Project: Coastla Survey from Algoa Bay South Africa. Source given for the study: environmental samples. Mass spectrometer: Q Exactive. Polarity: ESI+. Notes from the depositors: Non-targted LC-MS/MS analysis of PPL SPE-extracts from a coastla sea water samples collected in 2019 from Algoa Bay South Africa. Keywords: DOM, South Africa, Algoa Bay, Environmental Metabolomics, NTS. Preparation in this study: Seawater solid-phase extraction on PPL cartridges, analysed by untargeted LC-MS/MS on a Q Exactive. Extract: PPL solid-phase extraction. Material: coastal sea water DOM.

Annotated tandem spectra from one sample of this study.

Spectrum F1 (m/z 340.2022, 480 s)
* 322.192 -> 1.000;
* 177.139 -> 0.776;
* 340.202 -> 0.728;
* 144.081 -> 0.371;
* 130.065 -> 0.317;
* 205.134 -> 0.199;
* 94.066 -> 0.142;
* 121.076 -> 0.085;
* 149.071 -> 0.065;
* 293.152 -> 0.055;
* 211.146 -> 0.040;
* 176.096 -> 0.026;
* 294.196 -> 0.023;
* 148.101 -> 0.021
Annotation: C20H26N3O2+; most likely C20H25N3O2 as [M+H]+. No structure assigned. Class: Indoles and derivatives.

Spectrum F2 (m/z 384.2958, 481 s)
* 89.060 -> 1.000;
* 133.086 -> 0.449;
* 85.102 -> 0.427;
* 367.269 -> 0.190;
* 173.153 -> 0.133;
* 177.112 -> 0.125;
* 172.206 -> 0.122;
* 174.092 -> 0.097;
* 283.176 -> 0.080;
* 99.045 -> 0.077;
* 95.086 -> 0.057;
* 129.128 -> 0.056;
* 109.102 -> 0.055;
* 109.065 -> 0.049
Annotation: C18H42NO7+; most likely C18H38O7 as [M+NH4]+. No structure assigned. Class: Organooxygen compounds.
Possible structures for C18H38O7 [M+NH4]+ (probability): CCCCCCOCCOCCOCCOCCOCCOCCO: 16%; CCC(C)CCOCCOCCOCCOCCOCCOCCO: 10%; CC(C)CCCOCCOCCOCCOCCOCCOCCO (in silico): 4%; other: 70%

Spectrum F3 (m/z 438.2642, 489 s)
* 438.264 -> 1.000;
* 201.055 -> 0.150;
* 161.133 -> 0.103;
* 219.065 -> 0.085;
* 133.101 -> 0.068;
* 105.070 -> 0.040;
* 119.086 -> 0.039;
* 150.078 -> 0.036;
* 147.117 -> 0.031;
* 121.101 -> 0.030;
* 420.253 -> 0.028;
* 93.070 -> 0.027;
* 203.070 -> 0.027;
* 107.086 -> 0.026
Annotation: Best ion formula, uncertain: C27H36NO4+.

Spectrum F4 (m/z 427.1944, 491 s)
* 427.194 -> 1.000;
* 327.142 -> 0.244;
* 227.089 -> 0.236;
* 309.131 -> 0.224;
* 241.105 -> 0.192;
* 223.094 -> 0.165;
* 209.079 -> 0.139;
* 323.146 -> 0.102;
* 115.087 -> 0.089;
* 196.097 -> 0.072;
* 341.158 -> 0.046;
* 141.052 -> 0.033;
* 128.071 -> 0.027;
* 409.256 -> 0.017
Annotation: C19H32NaO9+; most likely C19H32O9 as [M+Na]+. No structure assigned.

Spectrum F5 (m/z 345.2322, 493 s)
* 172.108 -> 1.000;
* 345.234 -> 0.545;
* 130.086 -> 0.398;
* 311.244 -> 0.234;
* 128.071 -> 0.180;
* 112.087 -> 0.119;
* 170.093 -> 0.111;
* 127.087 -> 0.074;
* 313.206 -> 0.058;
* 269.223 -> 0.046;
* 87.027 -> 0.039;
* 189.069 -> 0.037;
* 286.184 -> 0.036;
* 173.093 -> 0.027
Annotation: C16H33N4O2S+ fits the precursor and fragments; [M+H]+ of C16H32N4O2S. Structure not assigned.

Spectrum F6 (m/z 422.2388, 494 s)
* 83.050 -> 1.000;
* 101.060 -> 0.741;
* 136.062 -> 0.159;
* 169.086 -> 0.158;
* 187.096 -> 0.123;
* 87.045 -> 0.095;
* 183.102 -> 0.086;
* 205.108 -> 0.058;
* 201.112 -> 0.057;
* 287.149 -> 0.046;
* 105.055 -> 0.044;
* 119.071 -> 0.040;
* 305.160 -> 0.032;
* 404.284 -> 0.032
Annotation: C19H36NO9+; most likely C19H32O9 as [M+NH4]+. No structure assigned.

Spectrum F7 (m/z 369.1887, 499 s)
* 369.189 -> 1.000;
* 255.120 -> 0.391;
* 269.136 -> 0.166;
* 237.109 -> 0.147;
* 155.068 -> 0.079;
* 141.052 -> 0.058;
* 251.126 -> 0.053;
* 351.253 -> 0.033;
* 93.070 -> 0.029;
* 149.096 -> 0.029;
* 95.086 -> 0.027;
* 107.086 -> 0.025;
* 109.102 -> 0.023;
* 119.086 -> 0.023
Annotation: C17H30NaO7+; most likely C17H30O7 as [M+Na]+. No structure assigned.

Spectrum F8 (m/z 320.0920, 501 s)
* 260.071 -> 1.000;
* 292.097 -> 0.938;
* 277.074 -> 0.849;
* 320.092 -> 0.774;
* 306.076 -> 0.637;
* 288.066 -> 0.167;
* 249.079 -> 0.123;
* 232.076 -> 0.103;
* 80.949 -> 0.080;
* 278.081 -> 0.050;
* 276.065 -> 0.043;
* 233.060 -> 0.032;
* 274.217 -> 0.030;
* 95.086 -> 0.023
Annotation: Ion formula C19H14NO4+; adduct and structure open.

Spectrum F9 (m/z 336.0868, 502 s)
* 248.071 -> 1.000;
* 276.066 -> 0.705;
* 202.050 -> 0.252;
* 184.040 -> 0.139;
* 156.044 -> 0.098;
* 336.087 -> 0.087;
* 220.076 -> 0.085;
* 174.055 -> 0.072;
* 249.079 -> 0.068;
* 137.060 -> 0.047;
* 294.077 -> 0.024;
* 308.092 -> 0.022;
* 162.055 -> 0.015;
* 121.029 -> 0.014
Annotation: Ion formula C19H14NO5+; adduct and structure open.

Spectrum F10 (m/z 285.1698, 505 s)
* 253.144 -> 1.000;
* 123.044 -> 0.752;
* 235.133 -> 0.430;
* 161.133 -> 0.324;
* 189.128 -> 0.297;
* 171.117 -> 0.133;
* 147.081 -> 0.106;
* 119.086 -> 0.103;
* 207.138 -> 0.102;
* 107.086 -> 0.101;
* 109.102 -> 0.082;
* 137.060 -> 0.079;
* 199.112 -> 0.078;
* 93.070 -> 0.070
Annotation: C15H25O5+; most likely C15H24O5 as [M+H]+. No structure assigned.

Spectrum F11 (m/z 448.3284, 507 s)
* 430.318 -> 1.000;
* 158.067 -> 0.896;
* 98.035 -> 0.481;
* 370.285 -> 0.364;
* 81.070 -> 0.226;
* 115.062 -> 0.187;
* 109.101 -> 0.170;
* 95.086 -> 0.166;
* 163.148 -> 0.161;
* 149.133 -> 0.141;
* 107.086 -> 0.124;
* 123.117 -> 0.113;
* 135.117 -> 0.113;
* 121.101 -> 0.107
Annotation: Formula C24H41N5O3 ([M+H]+), rings plus double bonds: 7. No structure assigned.

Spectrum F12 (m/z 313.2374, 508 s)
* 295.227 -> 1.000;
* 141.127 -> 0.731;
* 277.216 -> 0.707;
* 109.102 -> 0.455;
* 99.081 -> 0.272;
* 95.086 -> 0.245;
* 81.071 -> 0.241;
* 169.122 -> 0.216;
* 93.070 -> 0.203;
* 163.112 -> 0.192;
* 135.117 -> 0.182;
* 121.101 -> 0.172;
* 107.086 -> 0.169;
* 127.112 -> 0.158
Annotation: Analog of FA 18:2;O; mass difference +15.9949, +O. Likely C18H32O4, observed as [M+H]+. The formula is firmer than the structure.
